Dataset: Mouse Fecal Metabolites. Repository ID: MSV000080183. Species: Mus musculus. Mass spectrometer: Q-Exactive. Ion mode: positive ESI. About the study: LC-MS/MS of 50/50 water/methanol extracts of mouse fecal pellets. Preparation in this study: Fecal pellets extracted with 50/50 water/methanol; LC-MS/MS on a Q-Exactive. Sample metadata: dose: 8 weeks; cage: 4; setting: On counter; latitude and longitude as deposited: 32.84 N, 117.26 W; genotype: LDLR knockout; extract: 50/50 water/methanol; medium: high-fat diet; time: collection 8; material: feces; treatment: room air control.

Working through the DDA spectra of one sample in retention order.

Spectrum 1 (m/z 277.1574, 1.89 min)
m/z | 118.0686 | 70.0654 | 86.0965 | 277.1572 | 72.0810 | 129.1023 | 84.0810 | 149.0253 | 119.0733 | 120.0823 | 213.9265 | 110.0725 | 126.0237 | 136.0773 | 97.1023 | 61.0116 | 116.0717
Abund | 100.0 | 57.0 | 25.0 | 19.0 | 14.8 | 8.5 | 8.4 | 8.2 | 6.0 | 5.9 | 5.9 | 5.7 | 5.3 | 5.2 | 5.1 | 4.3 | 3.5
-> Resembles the [M+H]+ spectrum of Met-Leu (CSCCC(N)C(=O)NC(CC(C)C)C(=O)O, m/z 263.1424); the precursor differs by +CH2. That gives C12H24N2O3S ([M+H]+). Treat the relationship as a lead only.
Fragment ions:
  61.0116 C2H5S+
  70.0654 C4H8N+
  84.0810 C5H10N+
  86.0965 C5H12N+
  118.0686 C5H12NS+
  277.1572 C12H25N2O3S+ precursor

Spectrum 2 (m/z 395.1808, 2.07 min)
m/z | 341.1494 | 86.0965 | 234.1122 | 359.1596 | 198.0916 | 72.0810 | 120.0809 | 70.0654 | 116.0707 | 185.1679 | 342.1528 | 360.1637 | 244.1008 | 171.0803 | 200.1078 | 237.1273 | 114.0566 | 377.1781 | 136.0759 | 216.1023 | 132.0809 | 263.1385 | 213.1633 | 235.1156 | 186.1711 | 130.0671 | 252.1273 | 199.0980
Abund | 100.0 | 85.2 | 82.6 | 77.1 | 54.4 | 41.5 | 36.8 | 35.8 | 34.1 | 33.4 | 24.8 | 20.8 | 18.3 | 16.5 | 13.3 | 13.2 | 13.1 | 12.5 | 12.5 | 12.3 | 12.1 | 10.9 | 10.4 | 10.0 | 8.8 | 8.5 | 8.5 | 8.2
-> Ion formula C19H27N2O7+; adduct and structure open. Likely class: Carboxylic acids and derivatives.
Fragment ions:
  70.0654 C4H8N+
  72.0810 C4H10N+
  86.0965 C5H12N+
  116.0707 C5H10NO2+
  120.0809 C8H10N+
  132.0809 C9H10N+
  136.0759 C8H10NO+
  171.0803 C12H11O+
  198.0916 C13H12NO+
  200.1078 C13H14NO+
  213.1633 C16H21+
  216.1023 C13H14NO2+
  234.1122 C13H16NO3+
  237.1273 C17H17O+
  244.1008 C17H12N2+•
  263.1385 C14H19N2O3+
  341.1494 C19H21N2O4+
  359.1596 C19H23N2O5+

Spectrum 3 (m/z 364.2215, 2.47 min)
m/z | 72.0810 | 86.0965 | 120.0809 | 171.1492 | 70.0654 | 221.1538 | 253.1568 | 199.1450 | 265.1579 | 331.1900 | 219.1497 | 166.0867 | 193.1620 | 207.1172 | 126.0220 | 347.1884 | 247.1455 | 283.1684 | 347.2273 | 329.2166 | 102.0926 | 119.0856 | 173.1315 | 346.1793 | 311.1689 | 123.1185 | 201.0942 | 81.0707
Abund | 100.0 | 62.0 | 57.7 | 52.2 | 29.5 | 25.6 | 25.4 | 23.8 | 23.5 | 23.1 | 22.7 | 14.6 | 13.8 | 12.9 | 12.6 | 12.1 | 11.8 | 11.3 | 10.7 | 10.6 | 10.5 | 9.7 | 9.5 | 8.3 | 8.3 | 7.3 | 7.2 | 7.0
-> Likely formula C19H29N3O4 ([M+H]+, ion C19H30N3O4+). Likely class: Polypeptides.
Fragment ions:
  70.0654 C4H8N+
  72.0810 C4H10N+
  81.0707 C6H9+
  86.0965 C5H12N+
  119.0856 C9H11+
  120.0809 C8H10N+
  166.0867 C9H12NO2+
  171.1492 C9H19N2O+
  173.1315 C13H17+
  199.1450 C10H19N2O2+
  207.1172 C16H15+
  219.1497 C13H19N2O+
  221.1538 C14H21O2+
  247.1455 C14H19N2O2+
  253.1568 C16H19N3+•
  265.1579 C17H19N3+•
  331.1900 C18H25N3O3+•
Chance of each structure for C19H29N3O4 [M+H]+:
  Val-Val-Phe, CC(C)C(N)C(=O)NC(C(=O)NC(Cc1ccccc1)C(=O)O)C(C)C (0.09)
  Val-Phe-Val, CC(C)C(N)C(=O)NC(Cc1ccccc1)C(=O)NC(C(=O)O)C(C)C (0.04)
  none of these (0.87)

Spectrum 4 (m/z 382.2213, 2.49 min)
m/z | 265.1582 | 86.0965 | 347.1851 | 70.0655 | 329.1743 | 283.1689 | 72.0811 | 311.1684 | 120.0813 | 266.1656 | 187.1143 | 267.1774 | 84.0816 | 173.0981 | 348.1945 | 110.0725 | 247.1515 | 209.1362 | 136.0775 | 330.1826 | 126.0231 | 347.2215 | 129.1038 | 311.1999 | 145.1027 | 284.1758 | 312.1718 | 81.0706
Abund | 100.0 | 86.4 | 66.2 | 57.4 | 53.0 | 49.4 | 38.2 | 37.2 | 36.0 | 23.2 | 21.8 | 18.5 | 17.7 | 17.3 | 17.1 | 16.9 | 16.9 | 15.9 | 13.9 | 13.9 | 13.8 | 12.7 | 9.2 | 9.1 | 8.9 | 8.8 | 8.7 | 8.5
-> Ion formula C20H32NO6+; adduct and structure open.
Fragment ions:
  81.0706 C6H9+
  265.1582 C19H21O+
  266.1656 C19H22O+•
  283.1689 C19H23O2+
  329.1743 C20H25O4+
  330.1826 C20H26O4+•
  347.1851 C20H27O5+
  348.1945 C20H28O5+•

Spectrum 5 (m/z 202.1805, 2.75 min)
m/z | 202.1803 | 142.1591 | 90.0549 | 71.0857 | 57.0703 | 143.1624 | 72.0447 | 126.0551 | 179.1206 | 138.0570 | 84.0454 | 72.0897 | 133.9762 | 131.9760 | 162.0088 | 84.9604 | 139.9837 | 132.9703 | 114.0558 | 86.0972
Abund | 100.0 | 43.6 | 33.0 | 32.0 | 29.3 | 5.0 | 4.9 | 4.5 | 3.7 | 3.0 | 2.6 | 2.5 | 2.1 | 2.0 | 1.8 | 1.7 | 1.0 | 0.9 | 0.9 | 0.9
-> Likely formula C11H23NO2 ([M+H]+, ion C11H24NO2+). Likely class: Carboxylic acids and derivatives.
Fragment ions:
  57.0703 C4H9+
  71.0857 C5H11+
  72.0447 C3H6NO+
  84.0454 C4H6NO+
  90.0549 C3H8NO2+
  142.1591 C9H20N+
  202.1803 C11H24NO2+ precursor

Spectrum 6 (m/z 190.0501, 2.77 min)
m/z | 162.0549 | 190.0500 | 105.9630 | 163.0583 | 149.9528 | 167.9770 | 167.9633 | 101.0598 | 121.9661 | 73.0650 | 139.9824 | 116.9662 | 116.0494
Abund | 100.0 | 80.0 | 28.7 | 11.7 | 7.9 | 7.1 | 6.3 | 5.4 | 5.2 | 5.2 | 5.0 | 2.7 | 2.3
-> Likely formula C10H7NO3 ([M+H]+, ion C10H8NO3+).
Fragment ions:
  162.0549 C9H8NO2+
  190.0500 C10H8NO3+ precursor
Chance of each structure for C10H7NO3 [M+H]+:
  Kynurenic acid, O=C(O)c1cc(=O)c2ccccc2[nH]1 (0.30)
  8-hydroxy-2-quinolinecarboxylic acid, O=C(O)c1ccc2cccc(O)c2n1 (0.07)
  none of these (0.63)

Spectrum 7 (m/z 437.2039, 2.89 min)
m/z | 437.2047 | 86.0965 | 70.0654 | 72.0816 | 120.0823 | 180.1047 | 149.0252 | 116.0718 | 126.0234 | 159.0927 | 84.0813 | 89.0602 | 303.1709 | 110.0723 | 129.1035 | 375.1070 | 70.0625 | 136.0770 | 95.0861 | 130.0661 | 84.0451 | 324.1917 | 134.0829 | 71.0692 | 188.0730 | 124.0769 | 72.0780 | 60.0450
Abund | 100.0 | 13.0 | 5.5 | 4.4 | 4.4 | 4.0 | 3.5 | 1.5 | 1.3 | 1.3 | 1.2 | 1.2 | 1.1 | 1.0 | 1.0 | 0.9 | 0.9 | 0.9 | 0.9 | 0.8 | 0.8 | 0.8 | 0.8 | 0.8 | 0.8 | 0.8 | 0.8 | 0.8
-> Likely formula C23H30N2O5 ([M+Na]+, ion C23H30N2NaO5+). Likely class: Phenols. This ion alone may not settle the call.
Fragment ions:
  60.0450 C2H6NO+
  70.0654 C4H8N+
  72.0816 C4H10N+
  84.0451 C4H6NO+
  84.0813 C5H10N+
  86.0965 C5H12N+
  95.0861 C7H11+
  130.0661 C9H8N+
  159.0927 C10H11N2+
  324.1917 C19H27NNaO2+
  437.2047 C23H30N2NaO5+ precursor

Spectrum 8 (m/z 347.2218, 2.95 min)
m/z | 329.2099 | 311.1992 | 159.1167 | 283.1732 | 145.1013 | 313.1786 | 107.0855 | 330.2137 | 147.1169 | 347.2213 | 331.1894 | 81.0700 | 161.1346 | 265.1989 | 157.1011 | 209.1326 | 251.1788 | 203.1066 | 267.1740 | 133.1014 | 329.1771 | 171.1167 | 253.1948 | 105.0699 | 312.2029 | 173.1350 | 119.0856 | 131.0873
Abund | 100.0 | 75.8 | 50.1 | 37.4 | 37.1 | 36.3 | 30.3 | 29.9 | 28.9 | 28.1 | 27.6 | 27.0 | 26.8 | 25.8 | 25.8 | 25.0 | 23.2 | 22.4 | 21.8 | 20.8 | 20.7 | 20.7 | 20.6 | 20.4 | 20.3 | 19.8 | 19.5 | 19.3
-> Ion formula C21H31O4+; adduct and structure open.
Fragment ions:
  81.0700 C6H9+
  105.0699 C8H9+
  107.0855 C8H11+
  119.0856 C9H11+
  133.1014 C10H13+
  145.1013 C11H13+
  147.1169 C11H15+
  157.1011 C12H13+
  159.1167 C12H15+
  171.1167 C13H15+
  203.1066 C13H15O2+
  251.1788 C19H23+
  253.1948 C19H25+
  267.1740 C19H23O+
  311.1992 C21H27O2+
  313.1786 C20H25O3+
  329.2099 C21H29O3+
  331.1894 C20H27O4+
  347.2213 C21H31O4+ precursor

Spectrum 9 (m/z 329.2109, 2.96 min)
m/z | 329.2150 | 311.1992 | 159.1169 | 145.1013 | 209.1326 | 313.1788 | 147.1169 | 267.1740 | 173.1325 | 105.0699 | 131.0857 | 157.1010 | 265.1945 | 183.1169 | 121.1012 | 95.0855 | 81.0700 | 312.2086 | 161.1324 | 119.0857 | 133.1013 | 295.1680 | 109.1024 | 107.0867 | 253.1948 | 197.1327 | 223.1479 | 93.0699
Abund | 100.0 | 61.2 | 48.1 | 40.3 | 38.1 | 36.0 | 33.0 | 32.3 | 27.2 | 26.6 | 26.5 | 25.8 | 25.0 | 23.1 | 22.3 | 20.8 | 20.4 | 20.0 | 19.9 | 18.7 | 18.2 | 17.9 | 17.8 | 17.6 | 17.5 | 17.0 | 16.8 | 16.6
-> Ion formula C21H29O3+; adduct and structure open. May be an in-source fragment of 8.
Fragment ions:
  81.0700 C6H9+
  93.0699 C7H9+
  95.0855 C7H11+
  105.0699 C8H9+
  119.0857 C9H11+
  121.1012 C9H13+
  131.0857 C10H11+
  133.1013 C10H13+
  145.1013 C11H13+
  147.1169 C11H15+
  157.1010 C12H13+
  159.1169 C12H15+
  161.1324 C12H17+
  173.1325 C13H17+
  183.1169 C14H15+
  197.1327 C15H17+
  209.1326 C16H17+
  223.1479 C17H19+
  253.1948 C19H25+
  265.1945 C20H25+
  267.1740 C19H23O+
  295.1680 C20H23O2+
  311.1992 C21H27O2+
  312.2086 C21H28O2+•
  313.1788 C20H25O3+
  329.2150 C21H29O3+ precursor

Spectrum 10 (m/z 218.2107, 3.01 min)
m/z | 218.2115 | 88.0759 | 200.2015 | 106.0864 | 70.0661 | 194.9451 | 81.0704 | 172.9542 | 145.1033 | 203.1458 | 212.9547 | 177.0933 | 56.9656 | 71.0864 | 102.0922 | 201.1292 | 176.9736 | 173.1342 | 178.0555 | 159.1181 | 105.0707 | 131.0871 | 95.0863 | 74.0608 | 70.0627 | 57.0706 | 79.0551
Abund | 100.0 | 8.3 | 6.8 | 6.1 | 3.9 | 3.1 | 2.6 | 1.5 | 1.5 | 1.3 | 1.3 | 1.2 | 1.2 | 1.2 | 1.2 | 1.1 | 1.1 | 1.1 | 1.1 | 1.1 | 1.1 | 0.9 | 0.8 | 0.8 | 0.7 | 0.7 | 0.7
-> Likely formula C12H27NO2 ([M+H]+, ion C12H28NO2+).
Fragment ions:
  57.0706 C4H9+
  70.0661 C4H8N+
  71.0864 C5H11+
  74.0608 C3H8NO+
  79.0551 C6H7+
  81.0704 C6H9+
  88.0759 C4H10NO+
  95.0863 C7H11+
  102.0922 C5H12NO+
  106.0864 C4H12NO2+
  200.2015 C12H26NO+
  218.2115 C12H28NO2+ precursor
Chance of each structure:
  2-[2-hydroxyethyl(octyl)amino]ethanol, CCCCCCCCN(CCO)CCO as [M+H]+ (0.39)
  Dodecanoic acid, CCCCCCCCCCCC(=O)O as [M+NH4]+ (0.11)
  none of these (0.50)

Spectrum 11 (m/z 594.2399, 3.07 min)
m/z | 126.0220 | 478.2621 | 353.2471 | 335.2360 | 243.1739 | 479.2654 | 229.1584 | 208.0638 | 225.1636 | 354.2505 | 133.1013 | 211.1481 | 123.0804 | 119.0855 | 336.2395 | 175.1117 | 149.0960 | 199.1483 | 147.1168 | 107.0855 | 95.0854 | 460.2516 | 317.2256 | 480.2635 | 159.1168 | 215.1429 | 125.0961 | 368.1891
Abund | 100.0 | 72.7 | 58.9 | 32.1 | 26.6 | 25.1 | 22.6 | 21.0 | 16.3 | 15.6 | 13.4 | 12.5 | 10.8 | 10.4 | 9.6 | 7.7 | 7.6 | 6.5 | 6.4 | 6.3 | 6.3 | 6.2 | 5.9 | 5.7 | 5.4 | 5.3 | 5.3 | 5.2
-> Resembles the [M+H]+ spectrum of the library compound (CC(CCC(=O)NCCS(=O)(=O)O)C1CCC2C3CCC4CC(OS(=O)(=O)O)CCC4(C)C3CC(O)C12C, m/z 580.2609); the precursor differs by +O -H2. Likely C26H43NO10S2, observed as [M+H]+. The scaffold is a hypothesis.
Fragment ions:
  107.0855 C8H11+
  126.0220 C2H8NO3S+
  133.1013 C10H13+
  147.1168 C11H15+
  149.0960 C10H13O+
  159.1168 C12H15+
  175.1117 C12H15O+
  208.0638 C7H14NO4S+
  211.1481 C16H19+
  215.1429 C15H19O+
  225.1636 C17H21+
  229.1584 C16H21O+
  243.1739 C17H23O+
  335.2360 C24H31O+
  353.2471 C24H33O2+
  368.1891 C19H30NO4S+
  478.2621 C22H40NO10+
  480.2635 C22H42NO8S+

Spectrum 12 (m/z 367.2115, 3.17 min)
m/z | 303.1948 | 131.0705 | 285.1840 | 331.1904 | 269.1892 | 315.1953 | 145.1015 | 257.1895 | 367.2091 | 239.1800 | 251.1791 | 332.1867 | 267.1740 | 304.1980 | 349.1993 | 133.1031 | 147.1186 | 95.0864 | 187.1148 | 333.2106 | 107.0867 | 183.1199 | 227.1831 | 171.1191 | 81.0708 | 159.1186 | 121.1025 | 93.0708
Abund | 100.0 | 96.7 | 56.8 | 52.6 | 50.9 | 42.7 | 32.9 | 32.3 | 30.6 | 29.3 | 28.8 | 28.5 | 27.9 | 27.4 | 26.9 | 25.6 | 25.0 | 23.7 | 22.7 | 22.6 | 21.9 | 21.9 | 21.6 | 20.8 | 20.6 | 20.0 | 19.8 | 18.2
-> Formula only (level 4): C20H30O6, [M+H]+.
Fragment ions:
  81.0708 C6H9+
  93.0708 C7H9+
  95.0864 C7H11+
  131.0705 C6H11O3+
  145.1015 C11H13+
  239.1800 C18H23+
  251.1791 C19H23+
  257.1895 C18H25O+
  267.1740 C19H23O+
  269.1892 C19H25O+
  285.1840 C19H25O2+
  303.1948 C19H27O3+
  331.1904 C20H27O4+
  349.1993 C20H29O5+
  367.2091 C20H31O6+ precursor

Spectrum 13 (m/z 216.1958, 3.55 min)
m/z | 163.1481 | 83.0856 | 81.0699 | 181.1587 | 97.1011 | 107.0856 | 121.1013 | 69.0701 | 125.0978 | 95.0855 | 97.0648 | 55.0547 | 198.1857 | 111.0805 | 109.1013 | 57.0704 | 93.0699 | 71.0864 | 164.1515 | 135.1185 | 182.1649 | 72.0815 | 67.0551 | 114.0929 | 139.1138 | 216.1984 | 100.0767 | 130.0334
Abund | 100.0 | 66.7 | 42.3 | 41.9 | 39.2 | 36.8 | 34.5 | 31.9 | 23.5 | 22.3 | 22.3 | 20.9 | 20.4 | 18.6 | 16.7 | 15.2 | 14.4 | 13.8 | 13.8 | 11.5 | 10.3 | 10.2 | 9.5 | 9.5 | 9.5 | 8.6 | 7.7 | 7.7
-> Ion formula C12H26NO2+; adduct and structure open. Likely class: Fatty Acyls.
Fragment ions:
  55.0547 C4H7+
  57.0704 C4H9+
  67.0551 C5H7+
  69.0701 C5H9+
  71.0864 C5H11+
  72.0815 C4H10N+
  81.0699 C6H9+
  83.0856 C6H11+
  93.0699 C7H9+
  95.0855 C7H11+
  97.0648 C6H9O+
  97.1011 C7H13+
  100.0767 C5H10NO+
  107.0856 C8H11+
  109.1013 C8H13+
  111.0805 C7H11O+
  121.1013 C9H13+
  163.1481 C12H19+
  181.1587 C12H21O+
  198.1857 C12H24NO+
  216.1984 C12H26NO2+ precursor

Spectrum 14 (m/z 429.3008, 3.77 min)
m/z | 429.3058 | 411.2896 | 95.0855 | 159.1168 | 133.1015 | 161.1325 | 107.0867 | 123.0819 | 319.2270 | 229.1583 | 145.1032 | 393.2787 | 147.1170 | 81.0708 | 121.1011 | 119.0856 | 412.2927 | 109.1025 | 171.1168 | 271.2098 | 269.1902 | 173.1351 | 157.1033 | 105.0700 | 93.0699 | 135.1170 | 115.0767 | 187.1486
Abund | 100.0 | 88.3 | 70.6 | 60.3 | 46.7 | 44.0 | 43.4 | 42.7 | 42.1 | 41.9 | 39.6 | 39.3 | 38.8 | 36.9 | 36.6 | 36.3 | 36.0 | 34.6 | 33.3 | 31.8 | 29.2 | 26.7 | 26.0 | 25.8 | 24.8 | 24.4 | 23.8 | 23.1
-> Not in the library, but it fragments like 9-acetyl-17-hydroxy-10,14-dimethyl-20-oxahexacyclo[11.9.0.0<2,10>.0<4,9>.0<14, 19>.0<19,21>]docosane (CC(=O)C12CCCCC1CC1C3CC4OC45CC(O)CCC5(C)C3CCC12C) offset by +42.0106 = +C2H2O. That gives C27H40O4 ([M+H]+). The formula is firmer than the structure.
Fragment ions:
  81.0708 C6H9+
  93.0699 C7H9+
  95.0855 C7H11+
  105.0700 C8H9+
  119.0856 C9H11+
  121.1011 C9H13+
  133.1015 C10H13+
  135.1170 C10H15+
  147.1170 C11H15+
  159.1168 C12H15+
  161.1325 C12H17+
  171.1168 C13H15+
  187.1486 C14H19+
  229.1583 C16H21O+
  269.1902 C19H25O+
  393.2787 C27H37O2+
  411.2896 C27H39O3+

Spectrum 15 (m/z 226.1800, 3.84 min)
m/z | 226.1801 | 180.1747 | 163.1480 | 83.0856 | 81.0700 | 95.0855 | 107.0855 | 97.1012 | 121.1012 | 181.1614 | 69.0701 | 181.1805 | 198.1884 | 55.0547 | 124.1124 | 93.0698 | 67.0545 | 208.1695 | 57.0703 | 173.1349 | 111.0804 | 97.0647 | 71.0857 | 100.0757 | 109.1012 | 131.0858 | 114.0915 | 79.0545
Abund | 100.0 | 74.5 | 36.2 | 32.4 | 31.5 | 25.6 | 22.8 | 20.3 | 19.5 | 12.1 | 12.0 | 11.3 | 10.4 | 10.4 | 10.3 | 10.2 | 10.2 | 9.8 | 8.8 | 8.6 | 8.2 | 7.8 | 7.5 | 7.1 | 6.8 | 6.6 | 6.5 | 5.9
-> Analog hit: FA 13:1;O2 | [M+H-H2O]+ | delta -0.9840 | +HN -O. Ion formula C13H24NO2+. Suggests O replaced by NH (such as acid to amide). The formula is firmer than the structure.
Fragment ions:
  55.0547 C4H7+
  57.0703 C4H9+
  67.0545 C5H7+
  69.0701 C5H9+
  71.0857 C5H11+
  79.0545 C6H7+
  81.0700 C6H9+
  83.0856 C6H11+
  93.0698 C7H9+
  95.0855 C7H11+
  97.0647 C6H9O+
  97.1012 C7H13+
  100.0757 C5H10NO+
  107.0855 C8H11+
  109.1012 C8H13+
  111.0804 C7H11O+
  114.0915 C6H12NO+
  121.1012 C9H13+
  124.1124 C8H14N+
  163.1480 C12H19+
  180.1747 C12H22N+
  226.1801 C13H24NO2+ precursor

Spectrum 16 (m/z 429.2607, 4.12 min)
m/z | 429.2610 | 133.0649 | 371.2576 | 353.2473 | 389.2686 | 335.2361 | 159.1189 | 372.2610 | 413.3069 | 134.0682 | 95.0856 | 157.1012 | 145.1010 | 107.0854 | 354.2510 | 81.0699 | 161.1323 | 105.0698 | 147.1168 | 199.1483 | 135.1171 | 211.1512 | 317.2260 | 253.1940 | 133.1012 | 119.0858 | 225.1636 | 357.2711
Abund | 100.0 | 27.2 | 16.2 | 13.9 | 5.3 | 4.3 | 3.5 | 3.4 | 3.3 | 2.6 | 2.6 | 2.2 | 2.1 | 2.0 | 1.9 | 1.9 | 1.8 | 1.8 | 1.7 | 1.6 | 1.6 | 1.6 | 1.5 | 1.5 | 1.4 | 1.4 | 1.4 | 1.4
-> Ion formula C24H38NaO5+; adduct and structure open. Likely class: Steroids and steroid derivatives.
Fragment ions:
  81.0699 C6H9+
  95.0856 C7H11+
  105.0698 C8H9+
  107.0854 C8H11+
  119.0858 C9H11+
  133.0649 C9H9O+
  133.1012 C10H13+
  135.1171 C10H15+
  145.1010 C11H13+
  147.1168 C11H15+
  157.1012 C12H13+
  161.1323 C12H17+
  199.1483 C15H19+
  225.1636 C17H21+
  429.2610 C24H38NaO5+ precursor

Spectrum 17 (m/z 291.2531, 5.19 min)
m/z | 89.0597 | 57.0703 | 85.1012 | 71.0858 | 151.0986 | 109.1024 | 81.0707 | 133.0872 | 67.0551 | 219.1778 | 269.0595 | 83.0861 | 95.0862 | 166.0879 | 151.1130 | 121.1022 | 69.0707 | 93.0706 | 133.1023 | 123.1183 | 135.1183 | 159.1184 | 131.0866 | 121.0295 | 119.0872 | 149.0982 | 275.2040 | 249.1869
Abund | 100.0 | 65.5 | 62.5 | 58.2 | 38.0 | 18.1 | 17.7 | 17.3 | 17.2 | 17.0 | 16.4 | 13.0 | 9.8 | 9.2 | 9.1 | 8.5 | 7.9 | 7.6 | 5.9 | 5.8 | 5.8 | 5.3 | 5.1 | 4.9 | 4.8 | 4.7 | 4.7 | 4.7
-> Likely formula C16H34O4 ([M+H]+, ion C16H35O4+). Likely class: Organooxygen compounds.
Fragment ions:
  57.0703 C4H9+
  67.0551 C5H7+
  69.0707 C5H9+
  71.0858 C5H11+
  81.0707 C6H9+
  83.0861 C6H11+
  85.1012 C6H13+
  93.0706 C7H9+
  95.0862 C7H11+
  121.1022 C9H13+
Chance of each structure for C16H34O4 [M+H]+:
  2-[2-(2-decoxyethoxy)ethoxy]ethanol, CCCCCCCCCCOCCOCCOCCO (0.43)
  none of these (0.57)

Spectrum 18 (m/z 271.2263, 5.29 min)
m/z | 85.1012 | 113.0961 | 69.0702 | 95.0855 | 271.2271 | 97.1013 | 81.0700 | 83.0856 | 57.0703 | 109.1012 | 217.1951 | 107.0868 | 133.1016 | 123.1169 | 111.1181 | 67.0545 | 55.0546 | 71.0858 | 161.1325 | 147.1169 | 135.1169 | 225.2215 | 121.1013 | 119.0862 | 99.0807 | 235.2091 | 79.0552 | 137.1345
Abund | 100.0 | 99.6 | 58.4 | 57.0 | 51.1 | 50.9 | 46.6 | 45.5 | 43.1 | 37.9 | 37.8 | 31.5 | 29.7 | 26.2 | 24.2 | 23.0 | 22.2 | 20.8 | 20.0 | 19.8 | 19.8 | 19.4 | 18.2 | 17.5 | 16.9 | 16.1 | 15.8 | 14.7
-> Level 3: related to the [M+H-H2O]+ ion of 8-hydroxy-8-(3-octyloxiran-2-yl)octanoic acid, CCCCCCCCC1OC1C(O)CCCCCCC(=O)O, with -C2H2 (-26.0157 Da). That gives C16H31O3+. The link is tentative.
Fragment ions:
  55.0546 C4H7+
  57.0703 C4H9+
  67.0545 C5H7+
  69.0702 C5H9+
  71.0858 C5H11+
  79.0552 C6H7+
  81.0700 C6H9+
  83.0856 C6H11+
  85.1012 C6H13+
  95.0855 C7H11+
  97.1013 C7H13+
  99.0807 C6H11O+
  109.1012 C8H13+
  119.0862 C9H11+
  121.1013 C9H13+
  123.1169 C9H15+
  133.1016 C10H13+
  135.1169 C10H15+
  147.1169 C11H15+
  217.1951 C16H25+
  225.2215 C15H29O+
  271.2271 C16H31O3+ precursor

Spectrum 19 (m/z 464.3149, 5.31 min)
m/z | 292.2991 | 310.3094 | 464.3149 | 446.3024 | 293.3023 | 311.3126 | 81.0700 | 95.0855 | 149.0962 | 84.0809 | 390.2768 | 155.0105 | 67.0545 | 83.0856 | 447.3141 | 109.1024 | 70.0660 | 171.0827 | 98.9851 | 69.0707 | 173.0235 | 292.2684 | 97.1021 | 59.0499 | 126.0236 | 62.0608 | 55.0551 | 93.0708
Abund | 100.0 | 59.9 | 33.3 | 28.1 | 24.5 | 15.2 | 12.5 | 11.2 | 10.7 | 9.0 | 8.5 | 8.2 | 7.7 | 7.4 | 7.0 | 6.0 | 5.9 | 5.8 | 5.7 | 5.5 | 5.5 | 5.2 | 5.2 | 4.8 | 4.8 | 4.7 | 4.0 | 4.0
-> Likely formula C23H46NO6P ([M+H]+, ion C23H47NO6P+). Likely class: Glycerophospholipids.
Fragment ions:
  59.0499 C3H7O+
  62.0608 C2H8NO+
  67.0545 C5H7+
  69.0707 C5H9+
  70.0660 C4H8N+
  81.0700 C6H9+
  83.0856 C6H11+
  84.0809 C5H10N+
  95.0855 C7H11+
  97.1021 C7H13+
  98.9851 H4O4P+
  149.0962 C10H13O+
  155.0105 C3H8O5P+
  292.2991 C20H38N+
  310.3094 C20H40NO+
  390.2768 C20H41NO4P+
  446.3024 C23H45NO5P+
  464.3149 C23H47NO6P+ precursor
Chance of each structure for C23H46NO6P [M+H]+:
  CCCCCC=CCC=CCCCCCCCCNCCOP(=O)(O)OCC(O)CO (in silico) (0.13)
  none of these (0.87)

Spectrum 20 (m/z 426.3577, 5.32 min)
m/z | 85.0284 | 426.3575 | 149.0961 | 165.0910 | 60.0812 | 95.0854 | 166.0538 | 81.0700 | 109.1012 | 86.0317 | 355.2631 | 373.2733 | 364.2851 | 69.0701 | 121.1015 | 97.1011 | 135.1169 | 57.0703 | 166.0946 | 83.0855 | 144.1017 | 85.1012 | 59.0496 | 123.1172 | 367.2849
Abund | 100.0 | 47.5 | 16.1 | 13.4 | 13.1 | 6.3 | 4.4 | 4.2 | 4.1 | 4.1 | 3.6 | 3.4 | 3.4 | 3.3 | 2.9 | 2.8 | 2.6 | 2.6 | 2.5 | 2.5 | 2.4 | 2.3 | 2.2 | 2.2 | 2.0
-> [M+H]+ of CAR 18:1, C25H47NO4 (rule-based lipid annotation).
Fragment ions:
  60.0812 C3H10N+
  81.0700 C6H9+
  85.0284 C4H5O2+
  95.0854 C7H11+
  109.1012 C8H13+
  149.0961 C10H13O+
  165.0910 C10H13O2+
  426.3575 C25H48NO4+ precursor

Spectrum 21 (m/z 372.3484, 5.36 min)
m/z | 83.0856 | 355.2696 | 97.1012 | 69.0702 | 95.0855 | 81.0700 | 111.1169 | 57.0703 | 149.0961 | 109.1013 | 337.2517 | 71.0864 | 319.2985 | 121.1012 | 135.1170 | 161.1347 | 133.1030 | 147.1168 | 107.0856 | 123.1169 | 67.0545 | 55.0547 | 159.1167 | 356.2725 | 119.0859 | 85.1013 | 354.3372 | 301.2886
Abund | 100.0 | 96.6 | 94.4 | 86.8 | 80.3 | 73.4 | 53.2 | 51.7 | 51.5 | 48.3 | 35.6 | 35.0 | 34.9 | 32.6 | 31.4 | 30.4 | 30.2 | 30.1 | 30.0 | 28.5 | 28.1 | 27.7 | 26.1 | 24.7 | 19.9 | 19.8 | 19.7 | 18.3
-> Ion formula C22H46NO3+; adduct and structure open.
Fragment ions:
  55.0547 C4H7+
  57.0703 C4H9+
  67.0545 C5H7+
  69.0702 C5H9+
  71.0864 C5H11+
  81.0700 C6H9+
  83.0856 C6H11+
  85.1013 C6H13+
  95.0855 C7H11+
  97.1012 C7H13+
  107.0856 C8H11+
  109.1013 C8H13+
  111.1169 C8H15+
  119.0859 C9H11+
  121.1012 C9H13+
  123.1169 C9H15+
  135.1170 C10H15+
  147.1168 C11H15+
  149.0961 C10H13O+
  159.1167 C12H15+
  301.2886 C22H37+
  319.2985 C22H39O+
  354.3372 C22H44NO2+

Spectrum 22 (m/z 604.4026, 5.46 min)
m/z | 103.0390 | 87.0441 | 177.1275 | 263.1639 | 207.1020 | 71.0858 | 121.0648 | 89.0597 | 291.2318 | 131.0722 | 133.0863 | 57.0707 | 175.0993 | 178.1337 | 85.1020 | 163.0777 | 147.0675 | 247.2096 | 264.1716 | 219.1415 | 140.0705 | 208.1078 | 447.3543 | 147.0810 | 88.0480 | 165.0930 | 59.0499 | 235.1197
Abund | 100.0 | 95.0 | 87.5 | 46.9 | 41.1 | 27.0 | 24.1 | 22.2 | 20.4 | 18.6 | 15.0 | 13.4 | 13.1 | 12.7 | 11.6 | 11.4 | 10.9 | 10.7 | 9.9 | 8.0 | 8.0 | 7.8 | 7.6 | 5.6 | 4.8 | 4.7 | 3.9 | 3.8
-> Likely formula C31H54O10 ([M+NH4]+, ion C31H58NO10+).
Fragment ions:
  57.0707 C4H9+
  71.0858 C5H11+
  85.1020 C6H13+
  87.0441 C4H7O2+
  89.0597 C4H9O2+
  103.0390 C4H7O3+
  121.0648 C8H9O+
  133.0863 C6H13O3+
  147.0810 C10H11O+
  175.0993 C11H13NO+•
  177.1275 C12H17O+
  207.1020 C12H15O3+
  263.1639 C16H23O3+
  291.2318 C19H31O2+
